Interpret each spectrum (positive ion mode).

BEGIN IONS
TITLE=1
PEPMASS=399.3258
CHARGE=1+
109.101 16 C8H13+
127.112 16 C8H15O+
145.102 14 C11H13+
185.133 11 C14H17+
199.148 22 C15H19+
201.164 16 C15H21+ (loss of C12H22O2)
211.149 13 C16H19+ (loss of C11H24O2)
213.164 28 C16H21+ (loss of C11H22O2)
215.180 11 C16H23+ (loss of C11H20O2)
225.164 15 C17H21+ (loss of C10H22O2)
227.180 21 C17H23+ (loss of C10H20O2)
241.196 11 C18H25+ (loss of C9H18O2)
251.180 37
253.195 59 C19H25+ (loss of C8H18O2)
254.200 13
255.211 42 C19H27+ (loss of C8H16O2)
269.190 13 C19H25O+ (loss of C8H18O)
271.207 24 C19H27O+ (loss of C8H16O)
281.227 27 C21H29+ (loss of C6H14O2)
293.228 15
295.242 11 C22H31+ (loss of C5H12O2)
307.243 21
309.258 14 C23H33+ (loss of C4H10O2)
363.305 100 C27H39+ (loss of 2 H2O)
364.308 31
381.316 82 C27H41O+ (loss of H2O)
382.319 23
399.327 12 precursor
END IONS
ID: Composition C27H43O2+; not identified further. tR 1009 s.

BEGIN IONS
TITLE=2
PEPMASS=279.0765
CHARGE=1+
93.070 1
95.086 1
205.076 69 C14H9N2+ (loss of C2H2O3)
206.080 11
222.124 7
233.071 100 C15H9N2O+ (loss of CH2O2)
234.075 19
235.078 2
251.082 53 C15H11N2O2+ (loss of CO)
252.085 10
261.066 6 C16H9N2O2+ (loss of H2O)
262.070 1
279.077 8 precursor
END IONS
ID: Ion C16H11N2O3+, likely [M+H]+ of C16H10N2O3; structure open. tR 1000 s.
Chance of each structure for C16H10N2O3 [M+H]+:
- 17% 1-(furan-3-yl)-9H-pyrido[3,4-b]indole-3-carboxylic acid, O=C(O)c1cc2c([nH]c3ccccc32)c(-c2ccoc2)n1
- 15% Dehydroxymethylflazine, O=C(O)c1cc2c([nH]c3ccccc32)c(-c2ccco2)n1
- 68% something else

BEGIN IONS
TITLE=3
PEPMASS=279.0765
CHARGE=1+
205.076 69 C14H9N2+ (loss of C2H2O3)
206.080 10
222.124 1
233.071 100 C15H9N2O+ (loss of CH2O2)
234.075 18
235.078 2
251.082 48 C15H11N2O2+ (loss of CO)
252.085 9
261.066 6 C16H9N2O2+ (loss of H2O)
262.070 1
279.077 7 precursor
END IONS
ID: Ion C16H11N2O3+, likely [M+H]+ of C16H10N2O3; structure open. tR 1004 s.
Chance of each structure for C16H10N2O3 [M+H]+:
- 17% 1-(furan-3-yl)-9H-pyrido[3,4-b]indole-3-carboxylic acid, O=C(O)c1cc2c([nH]c3ccccc32)c(-c2ccoc2)n1
- 15% Dehydroxymethylflazine, O=C(O)c1cc2c([nH]c3ccccc32)c(-c2ccco2)n1
- 68% something else

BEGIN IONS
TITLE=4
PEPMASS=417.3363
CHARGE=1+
107.086 14 C8H11+
109.101 31 C8H13+
127.112 35 C8H15O+
145.102 14 C11H13+
199.148 23 C15H19+
201.164 22 C15H21+
211.148 18 C16H19+
213.164 40 C16H21+
215.180 15 C16H23+
225.164 15 C17H21+ (loss of C10H24O3)
227.180 27 C17H23+ (loss of C10H22O3)
241.195 18 C18H25+ (loss of C9H20O3)
251.180 27
253.196 64
254.199 15
255.212 41 C19H27+ (loss of C8H18O3)
269.191 25
271.206 32 C19H27O+ (loss of C8H18O2)
281.227 28
293.227 21
295.242 17
309.258 16
363.305 87 C27H39+ (loss of 3 H2O)
364.309 26
381.316 100 C27H41O+ (loss of 2 H2O)
382.320 30
399.326 20 C27H43O2+ (loss of H2O)
417.337 42 precursor
END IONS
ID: Composition C27H45O3+; not identified further. tR 1009 s.

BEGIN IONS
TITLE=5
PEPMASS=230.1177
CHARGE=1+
156.081 1
170.097 1
184.076 11 C12H10NO+ (loss of C2H6O)
184.113 15 C13H14N+ (loss of CH2O2)
185.080 2
185.116 2
200.054 1
205.076 3
212.107 100 C14H14NO+ (loss of H2O)
213.111 16
214.113 1
228.048 31
230.118 8 precursor
END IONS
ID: Composition C14H16NO2+; not identified further. tR 1000 s.

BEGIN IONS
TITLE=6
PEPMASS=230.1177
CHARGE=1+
135.044 2
170.098 1
184.076 11 C12H10NO+ (loss of C2H6O)
184.113 13 C13H14N+ (loss of CH2O2)
185.080 2
185.116 2
205.077 4
212.107 100 C14H14NO+ (loss of H2O)
213.111 17
214.113 2
228.048 8
230.118 8 precursor
END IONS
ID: Composition C14H16NO2+; not identified further. tR 1003 s.

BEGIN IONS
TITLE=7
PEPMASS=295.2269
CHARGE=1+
67.054 57 C5H7+
69.070 21 C5H9+
71.085 19 C5H11+
79.054 46 C6H7+
81.070 97 C6H9+
83.048 17 C5H7O+
83.086 54 C6H11+
91.054 32 C7H7+
93.070 83 C7H9+
95.086 100 C7H11+
97.101 19 C7H13+ (loss of C11H18O3)
105.070 31 C8H9+ (loss of C10H22O3)
107.086 62 C8H11+ (loss of C10H20O3)
109.101 36 C8H13+ (loss of C10H18O3)
119.086 24 C9H11+ (loss of C9H20O3)
121.101 67 C9H13+ (loss of C9H18O3)
125.096 19 C8H13O+ (loss of C10H18O2)
133.102 23 C10H13+ (loss of C8H18O3)
135.117 60 C10H15+ (loss of C8H16O3)
145.100 19
147.117 30 C11H15+ (loss of C7H16O3)
149.133 33 C11H17+ (loss of C7H14O3)
161.133 20 C12H17+ (loss of C6H14O3)
165.127 13 C11H17O+ (loss of C7H14O2)
185.132 17
213.164 20 C16H21+ (loss of C2H10O3)
241.196 16 C18H25+ (loss of 3 H2O)
277.216 51 C18H29O2+ (loss of H2O)
END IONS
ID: Composition C18H31O3+; not identified further. tR 997 s.

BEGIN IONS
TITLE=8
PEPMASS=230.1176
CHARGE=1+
135.044 1
156.081 1
170.097 1
184.076 11 C12H10NO+ (loss of C2H6O)
184.113 15 C13H14N+ (loss of CH2O2)
185.079 2
185.116 2
205.076 3
212.107 100 C14H14NO+ (loss of H2O)
213.111 17
214.114 2
228.048 15
230.118 8 precursor
END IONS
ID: Composition C14H16NO2+; not identified further. tR 1001 s.

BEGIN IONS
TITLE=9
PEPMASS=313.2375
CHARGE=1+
67.054 37 C5H7+
69.070 15 C5H9+
71.085 22 C5H11+
79.054 17 C6H7+
81.070 47 C6H9+
83.049 20 C5H7O+
83.085 30 C6H11+
85.065 14 C5H9O+
93.070 41 C7H9+
95.086 55 C7H11+
97.101 43 C7H13+
99.081 39 C6H11O+
105.070 16 C8H9+
107.086 39 C8H11+
109.101 65 C8H13+
119.086 18 C9H11+ (loss of C9H22O4)
121.101 24 C9H13+ (loss of C9H20O4)
125.096 39 C8H13O+ (loss of C10H20O3)
127.112 22 C8H15O+ (loss of C10H18O3)
133.101 19 C10H13+ (loss of C8H20O4)
135.117 33 C10H15+ (loss of C8H18O4)
141.128 100
147.118 15 C11H15+ (loss of C7H18O4)
153.128 21 C10H17O+ (loss of C8H16O3)
163.112 15 C11H15O+ (loss of C7H18O3)
259.206 17 C18H27O+ (loss of 3 H2O)
277.217 65 C18H29O2+ (loss of 2 H2O)
295.227 23 C18H31O3+ (loss of H2O)
END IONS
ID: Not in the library, but it fragments like FA 18:2;O offset by +15.9949 = +O. Formula C18H32O4, [M+H]+. The scaffold is a hypothesis. tR 996 s.

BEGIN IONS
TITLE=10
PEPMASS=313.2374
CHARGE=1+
67.054 36 C5H7+
69.070 17 C5H9+
71.049 13 C4H7O+
71.086 31 C5H11+
79.054 19 C6H7+
81.070 40 C6H9+
83.086 38 C6H11+
91.054 12 C7H7+
93.070 32 C7H9+
95.086 34 C7H11+
97.065 14 C6H9O+
97.101 41 C7H13+
99.081 37 C6H11O+
107.086 40 C8H11+
109.101 60 C8H13+
119.086 15 C9H11+ (loss of C9H22O4)
121.101 19 C9H13+ (loss of C9H20O4)
125.096 37 C8H13O+ (loss of C10H20O3)
127.112 18 C8H15O+ (loss of C10H18O3)
133.101 18 C10H13+ (loss of C8H20O4)
135.117 28 C10H15+ (loss of C8H18O4)
141.128 100
153.128 17 C10H17O+ (loss of C8H16O3)
163.113 19 C11H15O+ (loss of C7H18O3)
169.123 17 C10H17O2+ (loss of C8H16O2)
277.217 67 C18H29O2+ (loss of 2 H2O)
278.220 16
295.228 20 C18H31O3+ (loss of H2O)
END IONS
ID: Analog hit: FA 18:2;O | [M+H]+ | delta +15.9949 | +O. That gives C18H32O4 ([M+H]+). Suggests an extra oxygen (hydroxylated or oxidized form). The scaffold is a hypothesis. tR 1002 s.

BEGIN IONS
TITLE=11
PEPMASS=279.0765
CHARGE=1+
205.076 69 C14H9N2+ (loss of C2H2O3)
206.080 11
222.124 3
233.071 100 C15H9N2O+ (loss of CH2O2)
234.075 19
235.078 2
251.082 48 C15H11N2O2+ (loss of CO)
252.085 9
261.066 6 C16H9N2O2+ (loss of H2O)
262.070 1
279.077 7 precursor
END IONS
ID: Ion C16H11N2O3+, likely [M+H]+ of C16H10N2O3; structure open. tR 1001 s.
Chance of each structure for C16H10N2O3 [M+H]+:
- 17% 1-(furan-3-yl)-9H-pyrido[3,4-b]indole-3-carboxylic acid, O=C(O)c1cc2c([nH]c3ccccc32)c(-c2ccoc2)n1
- 15% Dehydroxymethylflazine, O=C(O)c1cc2c([nH]c3ccccc32)c(-c2ccco2)n1
- 68% something else

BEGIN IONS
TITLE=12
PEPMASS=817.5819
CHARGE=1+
245.154 2
319.243 2
337.253 6 C24H33O+
338.257 2
355.264 100 C24H35O2+
355.667 1
356.267 31
357.270 4
373.274 72 C24H37O3+
374.278 21
375.281 3
391.285 1
END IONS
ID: Composition C48H81O10+; not identified further. Class: Steroids and steroid derivatives. tR 1019 s.
Chance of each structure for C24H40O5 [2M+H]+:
- 30% cholic acid, CC(CCC(=O)O)C1CCC2C3C(O)CC4CC(O)CCC4(C)C3CC(O)C12C
- 70% something else

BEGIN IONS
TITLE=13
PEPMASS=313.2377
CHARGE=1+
67.054 32 C5H7+
69.070 13 C5H9+
71.086 30 C5H11+
79.054 16 C6H7+
81.070 41 C6H9+
83.049 13 C5H7O+
83.086 26 C6H11+
93.070 33 C7H9+
95.085 35 C7H11+
97.101 38 C7H13+
99.081 35 C6H11O+
107.086 38 C8H11+
109.101 63 C8H13+
119.086 12 C9H11+ (loss of C9H22O4)
121.101 21 C9H13+ (loss of C9H20O4)
125.096 39 C8H13O+ (loss of C10H20O3)
127.112 20 C8H15O+ (loss of C10H18O3)
133.102 18 C10H13+ (loss of C8H20O4)
135.117 30 C10H15+ (loss of C8H18O4)
141.128 100
145.101 13 C11H13+ (loss of C7H20O4)
153.127 16 C10H17O+ (loss of C8H16O3)
163.112 14 C11H15O+ (loss of C7H18O3)
169.123 12 C10H17O2+ (loss of C8H16O2)
259.206 13 C18H27O+ (loss of 3 H2O)
277.217 67 C18H29O2+ (loss of 2 H2O)
278.220 14
295.228 20 C18H31O3+ (loss of H2O)
END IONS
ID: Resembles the [M+H]+ spectrum of FA 18:2;O (m/z 297.2424); the precursor differs by +O. Ion C18H33O4+, neutral C18H32O4. The link is tentative. tR 1000 s.

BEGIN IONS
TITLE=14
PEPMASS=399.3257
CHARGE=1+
109.102 19 C8H13+
127.112 12 C8H15O+
145.102 13 C11H13+
159.117 10 C12H15+
197.133 12 C15H17+
199.149 19 C15H19+
201.164 12 C15H21+ (loss of C12H22O2)
211.149 14 C16H19+ (loss of C11H24O2)
213.164 22 C16H21+ (loss of C11H22O2)
215.180 12 C16H23+ (loss of C11H20O2)
225.164 11 C17H21+ (loss of C10H22O2)
227.180 19 C17H23+ (loss of C10H20O2)
241.196 10 C18H25+ (loss of C9H18O2)
251.180 31
253.196 50 C19H25+ (loss of C8H18O2)
254.200 11
255.211 34 C19H27+ (loss of C8H16O2)
271.206 20 C19H27O+ (loss of C8H16O)
281.227 22 C21H29+ (loss of C6H14O2)
293.227 13
295.243 10 C22H31+ (loss of C5H12O2)
307.242 19
309.259 12 C23H33+ (loss of C4H10O2)
363.305 100 C27H39+ (loss of 2 H2O)
364.309 32
381.316 72 C27H41O+ (loss of H2O)
382.320 20
399.327 13 precursor
END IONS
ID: Composition C27H43O2+; not identified further. tR 1014 s.

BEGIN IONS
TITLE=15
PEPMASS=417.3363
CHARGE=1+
95.086 13 C7H11+
109.101 30 C8H13+
127.112 38 C8H15O+
145.101 18 C11H13+
185.133 16 C14H17+
199.149 22 C15H19+
201.164 18 C15H21+
213.164 33 C16H21+
215.180 15 C16H23+
227.180 23 C17H23+ (loss of C10H22O3)
241.196 19 C18H25+ (loss of C9H20O3)
251.180 21
253.195 62
254.200 15
255.211 36 C19H27+ (loss of C8H18O3)
269.191 22
271.206 27 C19H27O+ (loss of C8H18O2)
281.227 33
293.227 21
295.243 16
309.258 15
353.321 14 C26H41+ (loss of CH2O2 + H2O)
363.305 81 C27H39+ (loss of 3 H2O)
364.309 27
381.316 100 C27H41O+ (loss of 2 H2O)
382.319 28
399.327 19 C27H43O2+ (loss of H2O)
417.337 36 precursor
END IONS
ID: Composition C27H45O3+; not identified further. tR 1012 s.

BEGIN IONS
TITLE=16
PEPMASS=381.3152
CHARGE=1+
67.054 11 C5H7+
107.086 9 C8H11+
109.101 92 C8H13+
159.117 10 C12H15+
185.133 10 C14H17+ (loss of C13H24O)
197.133 11 C15H17+ (loss of C12H24O)
199.149 20 C15H19+ (loss of C12H22O)
201.164 11 C15H21+ (loss of C12H20O)
211.149 13 C16H19+ (loss of C11H22O)
213.164 19 C16H21+ (loss of C11H20O)
215.179 11 C16H23+ (loss of C11H18O)
223.148 9 C17H19+ (loss of C10H22O)
225.164 9 C17H21+ (loss of C10H20O)
227.180 15 C17H23+ (loss of C10H18O)
251.180 33 C19H23+ (loss of C8H18O)
252.186 9
253.196 60 C19H25+ (loss of C8H16O)
254.200 12
255.211 42 C19H27+ (loss of C8H14O)
267.212 9 C20H27+ (loss of C7H14O)
269.227 13 C20H29+ (loss of C7H12O)
271.206 13 C19H27O+ (loss of C8H14)
281.227 19 C21H29+ (loss of C6H12O)
293.227 11 C22H29+ (loss of C5H12O)
307.243 15 C23H31+ (loss of C4H10O)
363.305 100 C27H39+ (loss of H2O)
364.309 31
381.316 30 precursor
END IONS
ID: Composition C27H41O+; not identified further. tR 1011 s.

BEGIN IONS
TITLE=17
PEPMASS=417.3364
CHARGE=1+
95.085 14 C7H11+
109.101 34 C8H13+
127.112 42 C8H15O+
145.102 18 C11H13+
185.133 16 C14H17+
199.149 23 C15H19+
201.164 20 C15H21+
213.164 37 C16H21+
215.180 15 C16H23+
227.180 27 C17H23+ (loss of C10H22O3)
241.196 20 C18H25+ (loss of C9H20O3)
251.180 25
253.196 66
254.200 15
255.211 39 C19H27+ (loss of C8H18O3)
269.190 24
271.206 28 C19H27O+ (loss of C8H18O2)
281.227 36
293.227 22
295.243 16
309.259 15
353.321 16 C26H41+ (loss of CH2O2 + H2O)
363.306 92 C27H39+ (loss of 3 H2O)
364.309 31
381.316 100 C27H41O+ (loss of 2 H2O)
382.320 33
399.327 21 C27H43O2+ (loss of H2O)
417.337 35 precursor
END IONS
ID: Composition C27H45O3+; not identified further. tR 1010 s.

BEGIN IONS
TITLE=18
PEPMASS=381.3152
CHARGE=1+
81.070 11 C6H9+
95.086 14 C7H11+
109.101 83 C8H13+
185.133 11 C14H17+ (loss of C13H24O)
197.132 11 C15H17+ (loss of C12H24O)
199.149 22 C15H19+ (loss of C12H22O)
201.164 10 C15H21+ (loss of C12H20O)
211.148 12 C16H19+ (loss of C11H22O)
213.164 22 C16H21+ (loss of C11H20O)
215.180 11 C16H23+ (loss of C11H18O)
227.180 14 C17H23+ (loss of C10H18O)
251.180 33 C19H23+ (loss of C8H18O)
252.185 9
253.196 64 C19H25+ (loss of C8H16O)
254.199 13
255.211 38 C19H27+ (loss of C8H14O)
256.215 9
267.211 9 C20H27+ (loss of C7H14O)
269.190 12 C19H25O+ (loss of C8H16)
269.227 13 C20H29+ (loss of C7H12O)
271.206 11 C19H27O+ (loss of C8H14)
281.227 22 C21H29+ (loss of C6H12O)
293.227 10 C22H29+ (loss of C5H12O)
295.242 9 C22H31+ (loss of C5H10O)
307.242 15 C23H31+ (loss of C4H10O)
363.305 100 C27H39+ (loss of H2O)
364.309 31
381.317 37 precursor
END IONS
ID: Composition C27H41O+; not identified further. May be an in-source fragment of scan 15. tR 1010 s.

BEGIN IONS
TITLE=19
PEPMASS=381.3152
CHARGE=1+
67.054 12 C5H7+
95.086 9 C7H11+
107.086 9 C8H11+
109.101 84 C8H13+
145.102 9 C11H13+
197.133 9 C15H17+ (loss of C12H24O)
199.149 22 C15H19+ (loss of C12H22O)
201.164 11 C15H21+ (loss of C12H20O)
211.149 15 C16H19+ (loss of C11H22O)
213.165 17 C16H21+ (loss of C11H20O)
215.180 10 C16H23+ (loss of C11H18O)
225.164 8 C17H21+ (loss of C10H20O)
227.180 14 C17H23+ (loss of C10H18O)
251.180 37 C19H23+ (loss of C8H18O)
253.196 66 C19H25+ (loss of C8H16O)
254.199 14
255.211 36 C19H27+ (loss of C8H14O)
256.215 9
269.191 9 C19H25O+ (loss of C8H16)
269.228 11 C20H29+ (loss of C7H12O)
271.206 15 C19H27O+ (loss of C8H14)
279.211 9 C21H27+ (loss of C6H14O)
281.227 20 C21H29+ (loss of C6H12O)
293.227 9 C22H29+ (loss of C5H12O)
307.243 13 C23H31+ (loss of C4H10O)
363.305 100 C27H39+ (loss of H2O)
364.309 32
381.316 28 precursor
END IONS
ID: Composition C27H41O+; not identified further. May be an in-source fragment of scan 14. tR 1014 s.

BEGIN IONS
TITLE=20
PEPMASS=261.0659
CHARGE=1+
69.070 6
71.086 3
80.050 3
81.070 8
83.086 3
86.060 8
86.097 4
91.054 5
93.071 7
95.086 3
105.069 4
120.082 14
131.002 9
149.010 4
170.068 3
185.132 3
198.128 4
200.108 4
205.076 100 C14H9N2+ (loss of C2O2)
206.079 15
219.186 24
233.071 24 C15H9N2O+ (loss of CO)
233.131 4
234.076 6
243.088 4
245.164 6
247.181 68
251.082 4
END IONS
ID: Composition C16H9N2O2+; not identified further. Another ion of the same compound would help confirm this. tR 1003 s.

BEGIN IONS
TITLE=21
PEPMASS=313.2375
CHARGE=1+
67.054 48 C5H7+
69.070 24 C5H9+
71.085 25 C5H11+
79.055 25 C6H7+
81.070 62 C6H9+
83.086 44 C6H11+
91.055 20 C7H7+
93.070 48 C7H9+
95.086 68 C7H11+
97.065 18 C6H9O+
97.102 41 C7H13+
99.081 43 C6H11O+
105.070 19 C8H9+
107.086 40 C8H11+
109.101 97 C8H13+
119.086 21 C9H11+ (loss of C9H22O4)
121.102 33 C9H13+ (loss of C9H20O4)
125.096 45 C8H13O+ (loss of C10H20O3)
127.112 19 C8H15O+ (loss of C10H18O3)
133.102 25 C10H13+ (loss of C8H20O4)
135.117 27 C10H15+ (loss of C8H18O4)
141.128 100
163.112 21 C11H15O+ (loss of C7H18O3)
241.195 17
268.264 23
277.217 72 C18H29O2+ (loss of 2 H2O)
278.220 19
295.228 19 C18H31O3+ (loss of H2O)
END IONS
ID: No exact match. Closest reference: FA 18:2;O ([M+H]+ 297.2424), shifted by +15.9949 (+O). That gives C18H32O4 ([M+H]+). Probably an extra oxygen (hydroxylated or oxidized form); the site is not known. The scaffold is a hypothesis. tR 995 s.

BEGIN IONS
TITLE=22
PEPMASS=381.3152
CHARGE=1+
67.054 9 C5H7+
81.070 9 C6H9+
95.086 9 C7H11+
107.086 10 C8H11+
109.101 83 C8H13+
185.133 11 C14H17+ (loss of C13H24O)
197.133 10 C15H17+ (loss of C12H24O)
199.149 18 C15H19+ (loss of C12H22O)
201.164 12 C15H21+ (loss of C12H20O)
211.149 14 C16H19+ (loss of C11H22O)
213.164 20 C16H21+ (loss of C11H20O)
215.180 8 C16H23+ (loss of C11H18O)
227.180 14 C17H23+ (loss of C10H18O)
251.180 32 C19H23+ (loss of C8H18O)
252.185 10
253.196 55 C19H25+ (loss of C8H16O)
254.199 12
255.211 40 C19H27+ (loss of C8H14O)
269.191 10 C19H25O+ (loss of C8H16)
269.227 10 C20H29+ (loss of C7H12O)
271.206 13 C19H27O+ (loss of C8H14)
279.211 9 C21H27+ (loss of C6H14O)
281.227 18 C21H29+ (loss of C6H12O)
293.227 9 C22H29+ (loss of C5H12O)
307.243 13 C23H31+ (loss of C4H10O)
363.306 100 C27H39+ (loss of H2O)
364.309 29
381.316 25 precursor
END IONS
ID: Composition C27H41O+; not identified further. tR 1013 s.

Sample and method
Instrument: maXis
Preparation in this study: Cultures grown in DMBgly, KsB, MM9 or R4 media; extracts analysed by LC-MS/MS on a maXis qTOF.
Medium: KsB
Run type: medium control
Data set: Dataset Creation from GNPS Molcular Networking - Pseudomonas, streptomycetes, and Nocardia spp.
